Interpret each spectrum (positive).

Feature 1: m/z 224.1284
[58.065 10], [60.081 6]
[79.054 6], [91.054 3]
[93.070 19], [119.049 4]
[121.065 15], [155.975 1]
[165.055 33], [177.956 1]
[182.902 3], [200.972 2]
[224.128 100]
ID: The ion is C12H18NO3+. (p = 1.00). Observed at 0.0 min.
Assigned peaks: 58.065 C3H8N+; 60.081 C3H10N+; 79.054 C6H7+; 91.054 C7H7+; 93.070 C7H9+; 119.049 C8H7O+; 121.065 C8H9O+; 165.055 C9H9O3+; 224.128 C12H18NO3+ (precursor)
Candidates for C12H18NO3 [M]+, with the chance of each: tyrosine betaine, C[N+](C)(C)C(Cc1ccc(O)cc1)C(=O)O (10%); C[N+](C)(C)CC(OC(=O)O)c1ccccc1 (in silico) (5%); other (85%)

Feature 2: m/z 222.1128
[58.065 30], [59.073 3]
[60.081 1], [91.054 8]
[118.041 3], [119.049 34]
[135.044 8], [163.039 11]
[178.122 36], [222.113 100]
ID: The ion is C12H16NO3+. (p = 1.00). Observed at 0.1 min.
Assigned peaks: 58.065 C3H8N+; 91.054 C7H7+; 119.049 C8H7O+; 135.044 C8H7O2+; 163.039 C9H7O3+; 178.122 C11H16NO+; 222.113 C12H16NO3+ (precursor)
Candidates for C12H16NO3 [M]+, with the chance of each: C[N+](C)(C)CC(=O)c1ccc(C(=O)O)cc1 (in silico) (9%); C[N+](C)(C)C(C(=O)O)C(=O)c1ccccc1 (in silico) (7%); other (84%)

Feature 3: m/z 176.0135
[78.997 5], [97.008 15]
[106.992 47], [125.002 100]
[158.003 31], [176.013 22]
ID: No annotation. Observed at 0.7 min.

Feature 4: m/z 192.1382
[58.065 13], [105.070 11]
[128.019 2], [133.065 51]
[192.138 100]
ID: The ion is C12H18NO+. (p = 0.91). Observed at 0.7 min.
Assigned peaks: 58.065 C3H8N+; 105.070 C8H9+; 133.065 C9H9O+; 192.138 C12H18NO+ (precursor)
Candidates for C12H18NO [M]+, with the chance of each: (4-acetylphenyl)methyl-trimethylazanium, CC(=O)c1ccc(C[N+](C)(C)C)cc1 (30%); other (70%)

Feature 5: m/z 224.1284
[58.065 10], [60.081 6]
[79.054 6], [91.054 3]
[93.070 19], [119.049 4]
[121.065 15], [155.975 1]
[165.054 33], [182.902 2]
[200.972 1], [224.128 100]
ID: The ion is C12H18NO3+. (p = 1.00). Observed at 0.7 min.
Assigned peaks: 58.065 C3H8N+; 60.081 C3H10N+; 79.054 C6H7+; 91.054 C7H7+; 93.070 C7H9+; 119.049 C8H7O+; 121.065 C8H9O+; 165.054 C9H9O3+; 224.128 C12H18NO3+ (precursor)
Candidates for C12H18NO3 [M]+, with the chance of each: tyrosine betaine, C[N+](C)(C)C(Cc1ccc(O)cc1)C(=O)O (10%); C[N+](C)(C)CC(OC(=O)O)c1ccccc1 (in silico) (5%); other (85%)

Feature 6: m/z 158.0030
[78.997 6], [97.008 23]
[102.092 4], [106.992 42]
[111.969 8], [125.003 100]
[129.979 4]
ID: Unassigned. Observed at 0.8 min.

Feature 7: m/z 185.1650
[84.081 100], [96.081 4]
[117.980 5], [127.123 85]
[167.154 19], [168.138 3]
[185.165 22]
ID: The ion is C10H21N2O+. (p = 0.98). Observed at 0.8 min.
Assigned peaks: 84.081 C5H10N+; 96.081 C6H10N+; 127.123 C7H15N2+; 167.154 C10H19N2+; 185.165 C10H21N2O+ (precursor)

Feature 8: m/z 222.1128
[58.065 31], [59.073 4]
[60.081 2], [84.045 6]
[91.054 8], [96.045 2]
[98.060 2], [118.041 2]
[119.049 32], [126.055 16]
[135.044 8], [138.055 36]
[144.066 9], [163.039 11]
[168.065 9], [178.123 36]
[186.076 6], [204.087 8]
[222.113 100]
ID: The ion is C12H16NO3+. (p = 1.00). Observed at 0.9 min.
Assigned peaks: 58.065 C3H8N+; 60.081 C3H10N+; 84.045 C4H6NO+; 91.054 C7H7+; 96.045 C5H6NO+; 98.060 C5H8NO+; 119.049 C8H7O+; 126.055 C6H8NO2+; 135.044 C8H7O2+; 138.055 C7H8NO2+; 144.066 C6H10NO3+; 163.039 C9H7O3+; 168.065 C8H10NO3+; 178.123 C11H16NO+; 222.113 C12H16NO3+ (precursor)

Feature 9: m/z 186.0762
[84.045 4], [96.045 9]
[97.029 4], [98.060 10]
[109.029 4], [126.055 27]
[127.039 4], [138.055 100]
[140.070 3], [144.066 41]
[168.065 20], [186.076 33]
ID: The ion is C8H12NO4+. (p = 1.00). Observed at 0.9 min.
Assigned peaks: 84.045 C4H6NO+; 96.045 C5H6NO+; 98.060 C5H8NO+; 109.029 C6H5O2+; 126.055 C6H8NO2+; 138.055 C7H8NO2+; 144.066 C6H10NO3+; 168.065 C8H10NO3+; 186.076 C8H12NO4+ (precursor)

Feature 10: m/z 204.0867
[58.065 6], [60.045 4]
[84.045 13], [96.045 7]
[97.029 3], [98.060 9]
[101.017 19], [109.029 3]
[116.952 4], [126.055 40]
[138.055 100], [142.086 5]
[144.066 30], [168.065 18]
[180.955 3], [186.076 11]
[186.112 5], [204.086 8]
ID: The ion is C8H14NO5+. Class: Organooxygen compounds. (p = 1.00). Observed at 1.0 min.
Assigned peaks: 58.065 C3H8N+; 84.045 C4H6NO+; 96.045 C5H6NO+; 98.060 C5H8NO+; 126.055 C6H8NO2+; 138.055 C7H8NO2+; 142.086 C7H12NO2+; 144.066 C6H10NO3+; 168.065 C8H10NO3+; 186.076 C8H12NO4+; 204.086 C8H14NO5+ (precursor)

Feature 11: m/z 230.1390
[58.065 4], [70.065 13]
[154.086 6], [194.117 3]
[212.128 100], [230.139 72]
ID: Ion C11H20NO4+, likely [M+H]+ of C11H19NO4; structure open. (p = 0.89). Observed at 1.0 min.
Assigned peaks: 70.065 C4H8N+; 154.086 C8H12NO2+; 212.128 C11H18NO3+; 230.139 C11H20NO4+ (precursor)

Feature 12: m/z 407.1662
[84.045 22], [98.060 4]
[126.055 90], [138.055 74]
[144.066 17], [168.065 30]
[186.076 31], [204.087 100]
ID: The ion is C16H27N2O10+. Class: Organooxygen compounds. (p = 1.00). Observed at 1.1 min.
Assigned peaks: 84.045 C4H6NO+; 98.060 C5H8NO+; 126.055 C6H8NO2+; 138.055 C7H8NO2+; 144.066 C6H10NO3+; 168.065 C8H10NO3+; 186.076 C8H12NO4+; 204.087 C8H14NO5+

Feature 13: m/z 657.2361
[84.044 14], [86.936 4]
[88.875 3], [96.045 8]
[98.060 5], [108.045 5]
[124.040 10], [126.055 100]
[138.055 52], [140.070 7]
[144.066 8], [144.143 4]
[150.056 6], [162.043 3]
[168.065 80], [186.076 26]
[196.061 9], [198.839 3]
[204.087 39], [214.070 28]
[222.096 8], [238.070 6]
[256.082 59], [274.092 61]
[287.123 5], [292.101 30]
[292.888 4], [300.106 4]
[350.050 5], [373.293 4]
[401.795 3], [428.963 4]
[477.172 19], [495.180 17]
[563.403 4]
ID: The ion is C25H41N2O18+. (p = 1.00). Observed at 1.2 min.
Assigned peaks: 84.044 C4H6NO+; 96.045 C5H6NO+; 98.060 C5H8NO+; 108.045 C6H6NO+; 124.040 C6H6NO2+; 126.055 C6H8NO2+; 138.055 C7H8NO2+; 140.070 C7H10NO2+; 144.066 C6H10NO3+; 150.056 C8H8NO2+; 168.065 C8H10NO3+; 186.076 C8H12NO4+; 196.061 C9H10NO4+; 204.087 C8H14NO5+; 214.070 C9H12NO5+; 222.096 C8H16NO6+; 238.070 C11H12NO5+; 256.082 C11H14NO6+; 274.092 C11H16NO7+; 287.123 C12H19N2O6+; 292.101 C11H18NO8+; 350.050 C15H12NO9+; 477.172 C19H29N2O12+

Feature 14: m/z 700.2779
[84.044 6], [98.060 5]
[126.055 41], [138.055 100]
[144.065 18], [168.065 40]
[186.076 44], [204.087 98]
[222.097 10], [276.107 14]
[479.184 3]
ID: Ion C27H46N3O18+, likely [M+H]+ of C27H45N3O18; structure open. Class: Organooxygen compounds. (p = 0.99). Observed at 1.2 min.
Assigned peaks: 84.044 C4H6NO+; 98.060 C5H8NO+; 126.055 C6H8NO2+; 138.055 C7H8NO2+; 144.065 C6H10NO3+; 168.065 C8H10NO3+; 186.076 C8H12NO4+; 204.087 C8H14NO5+; 222.097 C8H16NO6+; 276.107 C11H18NO7+
Candidates for C27H45N3O18 [M+H]+, with the chance of each: CC(=O)NC1C(O)OC(CO)C(OC2OC(CO)C(OC3OC(CO)C(O)C(O)C3NC(C)=O)C(OC(C)C(=O)O)C2NC(C)=O)C1O (47%); other (53%)

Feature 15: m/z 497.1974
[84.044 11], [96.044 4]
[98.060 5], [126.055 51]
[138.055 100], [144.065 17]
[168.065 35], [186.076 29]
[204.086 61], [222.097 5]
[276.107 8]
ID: [M+H]+, C19H32N2O13, C(O)C1OC(O)C(NC(C)=O)C(OC(C)C(=O)O)C1OC1OC(CO)C(O)C(O)C1NC(C)=O, (NAG)(NAM)-None [level 2]. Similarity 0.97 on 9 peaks. Observed at 1.2 min.
Assigned peaks: 84.044 C4H6NO+; 98.060 C5H8NO+; 126.055 C6H8NO2+; 138.055 C7H8NO2+; 144.065 C6H10NO3+; 168.065 C8H10NO3+; 186.076 C8H12NO4+; 204.086 C8H14NO5+ HexNAc oxonium; 276.107 C11H18NO7+ (*C1C(CO)OC(O)C(NC(C)=O)C1OC(C)C(=O)O)

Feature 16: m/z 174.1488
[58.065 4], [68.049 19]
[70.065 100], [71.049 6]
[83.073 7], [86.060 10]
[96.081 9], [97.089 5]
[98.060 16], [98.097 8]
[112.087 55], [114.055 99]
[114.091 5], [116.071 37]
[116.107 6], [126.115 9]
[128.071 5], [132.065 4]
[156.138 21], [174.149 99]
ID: Ion C9H20NO2+, likely [M+H]+ of C9H19NO2; structure open. (p = 0.95). Observed at 1.2 min.
Assigned peaks: 58.065 C3H8N+; 68.049 C4H6N+; 70.065 C4H8N+; 71.049 C4H7O+; 86.060 C4H8NO+; 96.081 C6H10N+; 98.097 C6H12N+; 116.071 C5H10NO2+; 116.107 C6H14NO+; 156.138 C9H18NO+; 174.149 C9H20NO2+ (precursor)

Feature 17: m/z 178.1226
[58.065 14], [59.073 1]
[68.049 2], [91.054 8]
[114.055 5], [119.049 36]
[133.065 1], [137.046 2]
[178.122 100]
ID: The ion is C11H16NO+. (p = 1.00). Observed at 1.3 min.
Assigned peaks: 58.065 C3H8N+; 68.049 C4H6N+; 91.054 C7H7+; 119.049 C8H7O+; 178.122 C11H16NO+ (precursor)
Candidates for C11H16NO [M]+, with the chance of each: (3-formylphenyl)methyl-trimethylazanium, C[N+](C)(C)Cc1cccc(C=O)c1 (17%); (2-formylphenyl)methyl-trimethylazanium, C[N+](C)(C)Cc1ccccc1C=O (17%); trimethyl(phenacyl)azanium, C[N+](C)(C)CC(=O)c1ccccc1 (16%); (4-formylphenyl)methyl-trimethylazanium, C[N+](C)(C)Cc1ccc(C=O)cc1 (4%); other (46%)

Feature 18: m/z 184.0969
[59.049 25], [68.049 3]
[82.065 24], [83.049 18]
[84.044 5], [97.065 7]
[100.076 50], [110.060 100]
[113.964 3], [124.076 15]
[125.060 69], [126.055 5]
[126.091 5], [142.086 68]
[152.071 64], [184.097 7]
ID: The ion is C9H14NO3+. (p = 0.99). Observed at 1.3 min.
Assigned peaks: 59.049 C3H7O+; 82.065 C5H8N+; 83.049 C5H7O+; 84.044 C4H6NO+; 97.065 C6H9O+; 100.076 C5H10NO+; 110.060 C6H8NO+; 124.076 C7H10NO+; 125.060 C7H9O2+; 126.055 C6H8NO2+; 126.091 C7H12NO+; 142.086 C7H12NO2+; 152.071 C8H10NO2+; 184.097 C9H14NO3+ (precursor)

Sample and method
Species named by the depositors: Cyanobacteria
MS platform: Q Exactive
Preparation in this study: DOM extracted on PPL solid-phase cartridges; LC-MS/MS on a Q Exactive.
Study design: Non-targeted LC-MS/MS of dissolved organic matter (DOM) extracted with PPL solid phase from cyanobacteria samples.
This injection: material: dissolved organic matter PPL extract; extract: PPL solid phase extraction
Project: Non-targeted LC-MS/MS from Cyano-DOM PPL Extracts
